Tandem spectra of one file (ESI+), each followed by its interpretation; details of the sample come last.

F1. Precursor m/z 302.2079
69.0702  2 "C5H9+"
70.0654  4 "C4H8N+"
72.0810  41 "C4H10N+"
84.0809  4 "C5H10N+"
86.0964  100 "C5H12N+"
102.0913  20
116.0705  5 "C5H10NO2+"
123.1167  6
127.0503  2
132.1017  2 "C6H14NO2+"
172.0714  2
185.1648  60 "C10H21N2O+"
186.1682  2
189.1233  8 "C8H17N2O3+"
213.1597  18
223.1083  2
240.1344  4
-> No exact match. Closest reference: H-Leu-Ile-OH, CCC(C)C(NC(=O)C(N)CC(C)C)C(=O)O ([M+H]+ 245.1860), shifted by +57.0215 (+C2H3NO). 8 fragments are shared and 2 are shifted. Likely C14H27N3O4, observed as [M+H]+. The formula is firmer than the structure. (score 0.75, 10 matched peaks). Retention 0.6 min.

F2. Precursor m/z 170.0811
56.9652  5
69.0702  5 "C5H9+"
72.0447  14 "C3H6NO+"
79.0543  5 "C6H7+"
81.0701  5 "C6H9+"
83.0858  4 "C6H11+"
88.9526  18
89.0712  20
96.0806  14 "C6H10N+"
97.0649  6 "C6H9O+"
106.0653  4 "C7H8N+"
107.0490  6 "C7H7O+"
107.0853  4
109.0647  4 "C7H9O+"
110.0600  81 "C6H8NO+"
111.0439  13 "C6H7O2+"
111.0804  23 "C7H11O+"
123.0806  4
124.0756  84 "C7H10NO+"
125.0597  10 "C7H9O2+"
128.0701  4 "C6H10NO2+"
128.9709  5
134.0598  4 "C8H8NO+"
146.0293  4
146.9815  13
148.0179  4
152.0706  47 "C8H10NO2+"
170.0812  100 "C8H12NO3+ precursor"
-> Likely formula C8H11NO3 ([M+H]+, ion C8H12NO3+). Retention 0.7 min.

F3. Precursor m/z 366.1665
51.0417  6
70.0653  7 "C4H8N+"
110.0706  9 "C5H8N3+"
116.0705  11 "C5H10NO2+"
120.0808  100 "C8H10N+"
141.9460  7
191.1176  44 "C11H15N2O+"
214.2040  8
-> Likely formula C17H23N3O6 ([M+H]+, ion C17H24N3O6+). Retention 0.7 min.
Structure candidates for C17H23N3O6 [M+H]+, most likely first: Ala-Phe-Glu, CC(N)C(=O)NC(Cc1ccccc1)C(=O)NC(CCC(=O)O)C(=O)O: 0.13; Phe-Ala-Glu, CC(NC(=O)C(N)Cc1ccccc1)C(=O)NC(CCC(=O)O)C(=O)O: 0.07; not listed: 0.80

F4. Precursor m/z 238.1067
72.0811  23 "C4H10N+"
84.0810  19 "C5H10N+"
86.0965  11 "C5H12N+"
126.9212  5
129.1021  8
132.0808  42 "C9H10N+"
190.9525  5
192.1017  100 "C11H14NO2+"
193.1049  6
206.0809  10 "C11H12NO3+"
238.1069  80 "C12H16NO4+ precursor"
-> Likely formula C12H15NO4 ([M+H]+, ion C12H16NO4+). Class: Carboxylic acids and derivatives. Retention 0.7 min.

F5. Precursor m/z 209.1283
67.0547  5 "C5H7+"
70.0653  7 "C4H8N+"
72.0811  12 "C4H10N+"
72.9039  5
81.8727  5
84.9597  11
86.0966  12 "C5H12N+"
109.0759  22 "C6H9N2+"
122.0593  5 "C7H8NO+"
129.1025  11 "C6H13N2O+"
149.0600  10 "C9H9O2+"
157.9932  7
164.0702  24 "C9H10NO2+"
164.1069  45 "C10H14NO+"
167.9769  8
185.9274  8
185.9870  8
191.1183  69 "C11H15N2O+"
192.1015  77 "C11H14NO2+"
203.9385  8
209.1286  100 "C11H17N2O2+ precursor"
-> Composition C11H17N2O2+; not identified further. Retention 0.8 min.

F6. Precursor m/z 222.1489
55.0547  4 "C4H7+"
72.0809  2 "C4H10N+"
83.0489  4 "C5H7O+"
101.0596  14 "C5H9O2+"
120.0808  5 "C8H10N+"
122.0962  50 "C8H12N+"
222.1488  100 "C13H20NO2+ precursor"
-> Composition C13H20NO2+; not identified further. Retention 1.1 min.

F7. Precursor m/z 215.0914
63.0949  3
69.0700  3
81.0699  3
84.9595  7
102.0913  3
109.0646  13 "C7H9O+"
111.1251  3
117.9371  3
120.1504  3
123.0801  5 "C8H11O+"
137.0592  7 "C8H9O2+"
151.0755  4 "C9H11O2+"
155.0702  100 "C8H11O3+"
156.0743  5
157.0261  13
169.0860  4
176.9387  6
179.0697  5 "C10H11O3+"
197.0804  4
-> Likely formula C10H14O5 ([M+H]+, ion C10H15O5+). Retention 1.3 min.

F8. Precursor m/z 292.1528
70.0654  5 "C4H8N+"
72.0811  6 "C4H10N+"
84.0808  7 "C5H10N+"
84.1105  3
86.0965  8 "C5H12N+"
232.9290  7
246.1481  20 "C15H20NO2+"
274.1430  44 "C16H20NO3+"
292.1538  100 "C16H22NO4+ precursor"
-> Ion formula probably C16H22NO4+. Retention 2.0 min.

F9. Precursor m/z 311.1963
66.9528  2
70.0652  2 "C4H8N+"
72.0809  2 "C4H10N+"
84.0807  8 "C5H10N+"
86.0964  9 "C5H12N+"
111.0913  3 "C6H11N2+"
120.0809  4 "C8H10N+"
129.1022  4 "C6H13N2O+"
211.0543  2
211.1440  11 "C11H19N2O2+"
311.1958  100 "C16H27N2O4+ precursor"
-> Ion formula probably C16H27N2O4+. Another ion of the same compound would help confirm this. Retention 2.2 min.

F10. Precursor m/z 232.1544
56.0499  3
72.0811  19 "C4H10N+"
81.0703  2
84.0808  3
86.0966  20 "C5H12N+"
107.0858  2
120.0807  2
151.0755  3
168.1382  100 "C10H18NO+"
169.1417  6
186.1489  81 "C10H20NO2+"
187.1518  3
204.9338  3
214.1443  3
232.1535  9 "C11H22NO4+ precursor"
-> Composition C11H22NO4+; not identified further. Class: Carboxylic acids and derivatives. Retention 2.3 min.

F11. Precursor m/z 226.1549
70.0655  6 "C4H8N+"
84.0809  12 "C5H10N+"
84.9598  14
86.0965  3
93.0700  3
97.0642  3
125.0613  3
125.0710  18 "C6H9N2O+"
129.1025  3
143.9969  5
162.0071  24
180.0438  4
181.1341  4 "C10H17N2O+"
209.1283  100 "C11H17N2O2+"
226.1552  52 "C11H20N3O2+ precursor"
-> Ion formula probably C11H20N3O2+. Retention 2.4 min.
Structure candidates for C11H19N3O2 [M+H]+, most likely first: NCCCCC1NC(=O)C2CCCN2C1=O: 0.35; not listed: 0.65

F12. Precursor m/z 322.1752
70.0654  6 "C4H8N+"
72.0810  34 "C4H10N+"
84.0808  6 "C5H10N+"
86.0965  8 "C5H12N+"
120.0807  43 "C8H10N+"
124.0756  67 "C7H10NO+"
129.1021  100 "C6H13N2O+"
134.0810  11 "C5H12NO3+"
157.0973  18 "C7H13N2O2+"
166.0861  34 "C9H12NO2+"
181.0973  5 "C9H13N2O2+"
182.0812  2
-> Likely formula C16H23N3O4 ([M+H]+, ion C16H24N3O4+). Retention 2.5 min.

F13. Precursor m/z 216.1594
56.0500  19 "C3H6N+"
67.0546  14 "C5H7+"
69.0700  4
82.0651  3
83.0856  6 "C6H11+"
84.0809  4 "C5H10N+"
91.0542  4
93.0699  6 "C7H9+"
95.0857  7 "C7H11+"
109.1010  29 "C8H13+"
124.0765  3
126.0910  8 "C7H12NO+"
137.0961  23 "C9H13O+"
138.0995  4
152.1445  4
154.1226  100 "C9H16NO+"
155.1266  24
157.0247  6
172.1330  33 "C9H18NO2+"
173.1367  5
180.1383  46 "C11H18NO+"
198.1487  7 "C11H20NO2+"
216.1593  50 "C11H22NO3+ precursor"
-> Likely formula C11H21NO3 ([M+H]+, ion C11H22NO3+). Retention 2.6 min.

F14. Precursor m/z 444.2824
70.0654  26 "C4H8N+"
72.0810  100 "C4H10N+"
84.0809  14 "C5H10N+"
86.0965  82 "C5H12N+"
116.0698  8 "C5H10NO2+"
129.1012  5
136.0753  22 "C8H10NO+"
141.1010  9
169.0976  9 "C8H13N2O2+"
186.1233  81 "C8H16N3O2+"
187.1441  8 "C9H19N2O2+"
200.1035  7 "C8H14N3O3+"
201.0691  5 "C16H9+"
201.0878  8 "C8H13N2O4+"
214.1189  41 "C9H16N3O3+"
217.1571  5
229.1551  11 "C11H21N2O3+"
231.1707  12 "C11H23N2O3+"
245.1861  7 "C12H25N2O3+"
313.1862  9 "C14H25N4O4+"
-> Likely formula C20H37N5O6 ([M+H]+, ion C20H38N5O6+). Retention 2.7 min.

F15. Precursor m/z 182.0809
72.9373  5
90.9477  3
113.9636  43
131.9741  21
136.0756  94 "C8H10NO+"
137.0792  5
140.0698  2
141.9587  7
159.9687  8
164.0705  100 "C9H10NO2+"
165.0738  5
182.0808  2 "C9H12NO3+ precursor"
-> Likely formula C9H11NO3 ([M+H]+, ion C9H12NO3+). Retention 2.8 min.

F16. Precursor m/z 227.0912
79.0543  13 "C6H7+"
81.0338  23 "C5H5O+"
81.0700  7 "C6H9+"
84.9598  24
93.0699  13 "C7H9+"
95.0489  38 "C6H7O+"
105.0695  7 "C8H9+"
107.0491  12 "C7H7O+"
109.0284  29 "C6H5O2+"
121.1011  21 "C9H13+"
123.0441  38 "C7H7O2+"
127.0389  14 "C6H7O3+"
128.9503  6
141.0544  100 "C7H9O3+"
145.1012  14
149.0958  7 "C10H13O+"
153.0553  7 "C8H9O3+"
155.0703  71 "C8H11O3+"
162.0073  20
163.1116  26
163.9402  13
166.0863  7
167.0700  7 "C9H11O3+"
181.1222  8
185.0805  32 "C9H13O4+"
191.1069  26
194.1182  7
227.0895  10 "C11H15O5+ precursor"
-> Composition C11H15O5+; not identified further. Retention 2.8 min.

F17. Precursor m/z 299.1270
67.0546  3
84.0809  4
86.0965  4
93.0698  4
95.0491  2
105.0702  3
107.0490  64 "C7H7O+"
121.0647  36 "C8H9O+"
123.0439  100 "C7H7O2+"
133.0647  51 "C9H9O+"
137.0595  28 "C8H9O2+"
137.8631  2
143.0853  2
145.0653  5 "C10H9O+"
149.0598  41 "C9H9O2+"
151.0750  3
157.0642  5 "C11H9O+"
161.0598  33 "C10H9O2+"
169.0858  3
171.0803  12 "C12H11O+"
173.0596  10 "C11H9O2+"
187.0746  15 "C12H11O2+"
252.0769  3
253.0859  3
281.1164  75 "C18H17O3+"
281.1445  4
282.1183  5
299.1292  12 "C18H19O4+ precursor"
-> Likely formula C18H18O4 ([M+H]+, ion C18H19O4+). Retention 2.9 min.
Structure candidates for C18H18O4 [M+H]+, most likely first: Enterolactone, O=C1OCC(Cc2cccc(O)c2)C1Cc1cccc(O)c1: 0.41; not listed: 0.59

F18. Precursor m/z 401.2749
55.0547  10 "C4H7+"
70.0655  7 "C4H8N+"
72.0810  41 "C4H10N+"
83.0855  25 "C6H11+"
84.0809  9 "C5H10N+"
86.0964  100 "C5H12N+"
95.0853  5 "C7H11+"
101.0594  4 "C5H9O2+"
111.0686  4
126.0912  53 "C7H12NO+"
129.1022  19 "C6H13N2O+"
148.0756  25 "C9H10NO+"
166.0867  32 "C9H12NO2+"
185.1650  8 "C10H21N2O+"
245.1865  8 "C12H25N2O3+"
258.0431  19
270.1808  5 "C13H24N3O3+"
-> Likely formula C19H36N4O5 ([M+H]+, ion C19H37N4O5+). Class: Polypeptides. Retention 3.0 min.
Structure candidates for C19H36N4O5 [M+H]+, most likely first: CC(C)CC(NC(=O)C(CC(C)C)NC(=O)C(NC(=O)CN)C(C)C)C(=O)O (in silico): 0.09; CCC(C)C(NC(=O)C(NC(=O)CN)C(C)C)C(=O)NC(CC(C)C)C(=O)O (in silico): 0.03; not listed: 0.88

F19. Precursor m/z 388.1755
70.0654  3 "C4H8N+"
72.0809  2
84.0807  3 "C5H10N+"
86.0964  7 "C5H12N+"
91.0542  2
93.0697  4 "C7H9+"
110.0705  1
121.0647  34 "C8H9O+"
152.8505  1
171.1817  1
180.1019  15 "C10H14NO2+"
181.1033  2
208.0959  2
224.1281  27 "C12H18NO3+"
236.0918  13 "C12H14NO4+"
250.1071  58 "C13H16NO4+"
251.1096  6
265.1103  2
268.1176  11 "C13H18NO5+"
271.1205  2
346.9279  2
388.1749  100 "C21H26NO6+ precursor"
-> Composition C21H26NO6+; not identified further. Retention 3.0 min.

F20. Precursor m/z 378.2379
69.0701  2 "C5H9+"
72.0810  41 "C4H10N+"
86.0964  100 "C5H12N+"
87.0998  2
120.0808  14
166.0862  6
185.1648  66 "C10H21N2O+"
213.1597  21
265.1533  2
-> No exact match. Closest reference: Leucylvaline, CC(C)CC(N)C(=O)NC(C(=O)O)C(C)C ([M+H]+ 231.1703), shifted by +147.0684 (+C9H9NO). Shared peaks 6, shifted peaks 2. Formula C20H31N3O4, [M+H]+. The formula is firmer than the structure. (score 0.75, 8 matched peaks). Retention 3.0 min.

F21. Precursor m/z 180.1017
55.0185  1 "C3H3O+"
56.9652  14
67.0542  1 "C5H7+"
77.0797  1
97.9911  7
105.0697  4 "C8H9+"
107.0855  1 "C8H11+"
110.0960  2 "C7H12N+"
111.9683  7
116.0016  5
119.9470  1
120.0806  14 "C8H10N+"
121.0888  7 "C8H11N+•"
129.9793  2
133.0646  3 "C9H9O+"
134.0126  2
134.0957  1 "C9H12N+"
135.0806  1 "C9H11O+"
136.1119  4 "C9H14N+"
137.0358  1
138.0913  16 "C8H12NO+"
155.9755  1
157.9737  1
157.9926  5
162.0913  5 "C10H12NO+"
180.1017  100 "C10H14NO2+ precursor"
-> Composition C10H14NO2+; not identified further. May be an in-source fragment. Retention 3.1 min.

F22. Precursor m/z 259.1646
56.0499  2
69.0702  2
70.0291  3
84.0809  4
86.0964  28 "C5H12N+"
93.0706  2
109.1010  5 "C8H13+"
146.1172  9 "C7H16NO2+"
151.0443  2
151.0756  2
154.1226  35 "C9H16NO+"
172.1333  14 "C9H18NO2+"
180.1381  15 "C11H18NO+"
186.1036  65
187.1067  5
198.1490  8 "C11H20NO2+"
199.1114  12
213.1274  2
223.1441  100 "C12H19N2O2+"
224.1479  10
235.7774  3
239.9221  3
241.1547  41 "C12H21N2O3+"
244.1087  5
259.1631  5 "C12H23N2O4+ precursor"
-> Composition C12H23N2O4+; not identified further. Retention 3.1 min.

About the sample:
Source: Rattus norvegicus
MS platform: maXis
This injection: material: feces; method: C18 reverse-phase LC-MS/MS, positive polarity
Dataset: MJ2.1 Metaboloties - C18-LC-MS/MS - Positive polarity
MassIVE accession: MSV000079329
